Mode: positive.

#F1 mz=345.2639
81.070 (98) (C6H9+); 95.086 (100) (C7H11+); 109.101 (49) (C8H13+); 121.101 (42); 133.101 (36) (C10H13+); 143.071 (51) (C7H11O3+); 155.143 (43) (C10H19O+); 169.086 (35) (C9H13O3+)
217.195 (71) (C16H25+); 253.217 (49) (C16H29O2+ loss of C3H8O3); 277.216 (60) (C18H29O2+ loss of CH8O3); 295.227 (43) (C18H31O3+ loss of CH6O2); 309.243 (64) (C19H33O3+ loss of 2 H2O); 327.253 (62) (C19H35O4+ loss of H2O)
Result: Ion C19H37O5+, likely [M+H]+ of C19H36O5; structure open. Estimated probability 0.91. Retention 9.5 min.

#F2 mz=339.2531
81.070 (11) (C6H9+); 93.070 (7) (C7H9+); 95.086 (10) (C7H11+); 99.081 (6) (C6H11O+); 107.086 (7) (C8H11+); 109.065 (12) (C7H9O+); 119.086 (8) (C9H11+); 165.128 (30) (C11H17O+)
177.128 (6) (C12H17O+); 261.222 (15) (C18H29O+ loss of C2H6O3); 265.180 (6) (C16H25O3+ loss of C4H10O); 289.216 (83) (C19H29O2+ loss of CH6O2); 307.227 (10) (C19H31O3+ loss of CH4O); 321.243 (100) (C20H33O3+ loss of H2O)
Result: Ion C20H35O4+, likely [M+H]+ of C20H34O4; structure open. Estimated probability 0.99. Retention 9.5 min.

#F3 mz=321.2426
81.070 (17) (C6H9+); 93.070 (15) (C7H9+); 95.086 (17) (C7H11+); 107.086 (20) (C8H11+); 109.065 (35) (C7H9O+); 109.101 (16) (C8H13+); 121.101 (15); 135.080 (15) (C9H11O+)
165.127 (22) (C11H17O+); 177.091 (15) (C11H13O2+); 271.170 (22); 289.180 (78); 289.216 (97) (C19H29O2+ loss of CH4O); 321.243 (100) (precursor)
Result: The ion is C20H33O3+. Estimated probability 1.00. Retention 9.5 min.

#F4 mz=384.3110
85.102 (14) (C6H13+); 95.086 (18) (C7H11+); 113.097 (14) (C7H13O+); 114.128 (61) (C7H16N+); 116.107 (100) (C6H14NO+); 121.101 (18); 130.051 (16) (C5H8NO3+); 140.107 (41) (C8H14NO+)
155.107 (91) (C9H15O2+); 158.118 (71) (C8H16NO2+); 223.207 (14) (C15H27O+); 251.201 (32) (C16H27O2+); 269.211 (21) (C16H29O3+); 384.314 (19) (precursor)
Result: Tentative composition C22H42NO4+. Estimated probability 0.79. Retention 9.5 min.

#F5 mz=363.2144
81.070 (17) (C6H9+); 83.086 (10) (C6H11+); 93.070 (6) (C7H9+); 95.086 (15) (C7H11+); 97.101 (11) (C7H13+); 109.101 (11) (C8H13+); 123.117 (7) (C9H15+); 133.101 (7) (C10H13+)
231.211 (16) (C17H27+); 235.131 (9) (C12H20NaO3+); 237.110 (27) (C11H18NaO4+); 249.221 (16) (C17H29O+); 328.256 (8); 363.214 (100) (precursor)
Result: The ion is C19H32NaO5+. This ion alone may not settle the call. Estimated probability 0.95. Retention 9.6 min.

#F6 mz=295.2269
81.070 (25) (C6H9+); 95.086 (25) (C7H11+); 99.044 (90) (C5H7O2+); 107.086 (24) (C8H11+); 109.101 (23) (C8H13+); 121.101 (23); 137.096 (23) (C9H13O+); 165.128 (28) (C11H17O+)
179.107 (20) (C11H15O2+); 249.221 (21) (C17H29O+ loss of CH2O2); 263.164 (21); 277.181 (37); 277.217 (100) (C18H29O2+ loss of H2O); 295.227 (54) (precursor)
Result: The ion is C18H31O3+. Estimated probability 1.00. May be an in-source fragment of F1. Retention 9.6 min.

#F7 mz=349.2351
81.070 (10) (C6H9+); 83.086 (9) (C6H11+); 93.070 (11) (C7H9+); 95.086 (12) (C7H11+); 107.086 (10) (C8H11+); 109.101 (10) (C8H13+); 121.102 (13); 133.102 (7) (C10H13+)
135.116 (7); 147.117 (8) (C11H15+); 159.117 (8) (C12H15+); 228.937 (7); 315.723 (6); 349.236 (100) (precursor)
Result: The ion is C19H34NaO4+. This ion alone may not settle the call. Estimated probability 0.91. Retention 9.6 min.

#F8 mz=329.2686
81.070 (72) (C6H9+); 83.086 (50) (C6H11+); 93.070 (32) (C7H9+); 95.086 (57) (C7H11+); 97.101 (41) (C7H13+); 107.086 (36) (C8H11+); 109.101 (37) (C8H13+); 121.101 (100)
123.117 (33) (C9H15+); 135.117 (84) (C10H15+); 149.133 (39) (C11H17+); 219.211 (96) (C16H27+); 237.222 (77) (C16H29O+ loss of C3H8O3); 311.258 (68) (C19H35O3+ loss of H2O)
Result: The ion is C19H37O4+. Estimated probability 1.00. Retention 9.6 min.

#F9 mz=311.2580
81.070 (41) (C6H9+); 83.086 (30) (C6H11+); 93.070 (19) (C7H9+); 95.086 (40) (C7H11+); 97.101 (22) (C7H13+); 107.086 (18) (C8H11+); 109.101 (22) (C8H13+); 121.101 (30)
123.117 (12) (C9H15+); 135.117 (25) (C10H15+); 149.133 (12) (C11H17+); 237.221 (12) (C16H29O+ loss of C3H6O2); 279.232 (10) (C18H31O2+ loss of CH4O); 311.258 (100) (precursor)
Result: The ion is C19H35O3+. Estimated probability 1.00. Co-elutes with F8, which gives this ion as a fragment: possibly formed in the source. Retention 9.6 min.

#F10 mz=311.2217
79.054 (45) (C6H7+); 81.070 (71) (C6H9+); 93.070 (46) (C7H9+); 95.086 (63) (C7H11+); 107.086 (42) (C8H11+); 109.101 (42) (C8H13+); 111.044 (77) (C6H7O2+); 121.101 (41)
135.117 (36) (C10H15+); 153.127 (37) (C10H17O+); 229.195 (39) (C17H25+ loss of CH6O4); 247.206 (100) (C17H27O+ loss of CH2O2 + H2O); 275.201 (63) (C18H27O2+ loss of 2 H2O); 293.211 (56) (C18H29O3+ loss of H2O)
Result: The ion is C18H31O4+. Estimated probability 1.00. Retention 9.6 min.

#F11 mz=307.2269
79.054 (34) (C6H7+); 81.070 (45) (C6H9+); 90.977 (34); 93.070 (41) (C7H9+); 95.085 (41) (C7H11+); 105.070 (35) (C8H9+); 107.049 (38) (C7H7O+); 119.086 (33) (C9H11+)
147.117 (35) (C11H15+); 163.112 (45) (C11H15O+); 177.127 (37) (C12H17O+); 275.201 (100) (C18H27O2+ loss of CH4O); 289.200 (41); 307.225 (34) (precursor)
Result: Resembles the [M+H-2H2O]+ spectrum of FA 18:2;O3 (m/z 293.2111); the precursor differs by +CH2. Ion formula C19H31O3+. The formula is firmer than the structure. Retention 9.6 min.

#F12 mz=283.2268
81.070 (45) (C6H9+); 93.070 (30) (C7H9+); 95.086 (51) (C7H11+); 97.101 (43) (C7H13+); 99.081 (33) (C6H11O+); 107.086 (39) (C8H11+); 109.101 (53) (C8H13+); 119.086 (23) (C9H11+)
121.101 (31); 123.117 (28) (C9H15+); 125.096 (60) (C8H13O+); 135.117 (44) (C10H15+); 233.190 (37) (C16H25O+ loss of CH6O2); 251.201 (100) (C16H27O2+ loss of CH4O)
Result: The ion is C17H31O3+. Estimated probability 1.00. Retention 9.7 min.

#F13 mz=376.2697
81.070 (18) (C6H9+); 97.101 (32) (C7H13+); 107.086 (22) (C8H11+); 121.101 (21); 125.096 (56) (C8H13O+); 135.080 (19) (C9H11O+); 139.112 (33) (C9H15O+); 153.091 (22) (C9H13O2+)
157.123 (11) (C9H17O2+); 185.118 (18) (C10H17O3+); 189.112 (18) (C9H17O4+); 203.128 (100) (C10H19O4+); 217.143 (41) (C11H21O4+); 359.244 (18) (C19H35O6+ loss of NH3)
Result: Ion C19H38NO6+, likely [M+NH4]+ of C19H34O6; structure open. Estimated probability 0.84. Retention 9.7 min.

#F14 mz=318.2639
81.070 (22) (C6H9+); 83.086 (16) (C6H11+); 95.086 (18) (C7H11+); 97.101 (39) (C7H13+); 107.085 (20) (C8H11+); 109.101 (30) (C8H13+); 123.117 (40) (C9H15+); 125.096 (72) (C8H13O+)
169.123 (18) (C10H17O2+); 187.133 (100) (C10H19O3+); 201.149 (33) (C11H21O3+); 203.128 (56) (C10H19O4+); 251.201 (91) (C16H27O2+ loss of CH9NO2); 283.227 (35) (C17H31O3+ loss of H2O + NH3)
Result: The ion is C17H36NO4+. Estimated probability 0.99. Retention 9.7 min.

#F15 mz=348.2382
83.086 (16) (C6H11+); 97.065 (11) (C6H9O+); 97.101 (29) (C7H13+); 111.081 (59) (C7H11O+); 125.060 (35) (C7H9O2+); 125.096 (49) (C8H13O+); 129.091 (100) (C7H13O2+); 143.070 (72) (C7H11O3+)
157.086 (40) (C8H13O3+); 157.123 (14) (C9H17O2+); 175.097 (52) (C8H15O4+); 189.112 (36) (C9H17O4+); 203.128 (61) (C10H19O4+); 317.196 (11) (C16H29O6+ loss of CH5N)
Result: Ion C17H34NO6+, likely [M+NH4]+ of C17H30O6; structure open. Estimated probability 0.74. Retention 9.7 min.

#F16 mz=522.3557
86.097 (17) (C5H12N+); 104.107 (85) (C5H14NO+); 125.000 (6) (C2H6O4P+); 184.073 (100) (C5H15NO4P+); 237.222 (3); 311.259 (3); 504.345 (9) (C26H51NO6P+ loss of H2O); 522.358 (20) (precursor)
Result: Level 3: LPC 18:1 | C26H52NO7P | [M+H]+. Retention 9.7 min.

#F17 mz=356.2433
81.070 (45) (C6H9+); 93.070 (19) (C7H9+); 95.086 (100) (C7H11+); 109.101 (69) (C8H13+); 121.101 (23); 123.117 (20) (C9H15+); 135.117 (20) (C10H15+); 145.101 (17) (C11H13+)
201.164 (53); 219.174 (50) (C15H23O+); 251.201 (81) (C16H27O2+); 261.185 (39) (C17H25O2+ loss of C2H9NO3); 289.180 (38) (C18H25O3+ loss of CH9NO2); 307.191 (52) (C18H27O4+ loss of CH7NO)
Result: The ion is C19H34NO5+. Estimated probability 1.00. Retention 9.7 min.

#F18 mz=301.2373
81.070 (29) (C6H9+); 83.086 (39) (C6H11+); 85.101 (83) (C6H13+); 95.086 (69) (C7H11+); 109.101 (83) (C8H13+); 111.081 (33) (C7H11O+); 113.096 (100) (C7H13O+); 121.101 (44)
155.107 (35) (C9H15O2+); 159.102 (31) (C8H15O3+); 173.117 (55) (C9H17O3+); 189.112 (29) (C9H17O4+); 233.190 (26) (C16H25O+ loss of CH8O3); 251.201 (83) (C16H27O2+ loss of CH6O2)
Result: Ion C17H33O4+, likely [M+H]+ of C17H32O4; structure open. Estimated probability 0.96. Retention 9.7 min.

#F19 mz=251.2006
79.055 (46) (C6H7+); 81.070 (97) (C6H9+); 93.070 (76) (C7H9+); 95.086 (91) (C7H11+); 107.086 (62) (C8H11+); 109.101 (69) (C8H13+); 121.101 (100); 123.117 (48) (C9H15+)
125.096 (42) (C8H13O+); 135.117 (66) (C10H15+); 149.133 (33) (C11H17+); 205.195 (47) (C15H25+ loss of CH2O2); 233.190 (41) (C16H25O+ loss of H2O); 251.201 (68) (precursor)
Result: The ion is C16H27O2+. Estimated probability 1.00. May be an in-source fragment of F14. Retention 9.7 min.

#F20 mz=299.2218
81.070 (11) (C6H9+); 93.070 (6) (C7H9+); 95.086 (6) (C7H11+); 99.081 (8) (C6H11O+); 107.086 (5) (C8H11+); 109.065 (6); 121.101 (6); 123.080 (12)
133.101 (5); 137.096 (5); 231.175 (4); 249.185 (79) (C16H25O2+ loss of CH6O2); 267.196 (100) (C16H27O3+ loss of CH4O); 281.212 (9)
Result: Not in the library, but it fragments like FA 14:1 methyl ester offset by +58.0055 = +C2H2O2. Likely C17H30O4, observed as [M+H]+. Treat the relationship as a lead only. Retention 9.7 min.

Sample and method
Acquired on: Q Exactive
Preparation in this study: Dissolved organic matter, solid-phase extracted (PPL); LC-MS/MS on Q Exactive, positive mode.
Study design: Dissolved organic matter samples were analysed by LC-MS/MS as part of an inter-laboratory comparison. Sample types appear to be A, M and mixtures of A with M at different proportions, with triplicate runs.
Material: dissolved organic matter
Method: Q Exactive, positive mode, MS2
Dataset: DOM Interlab-LCMS Lab1
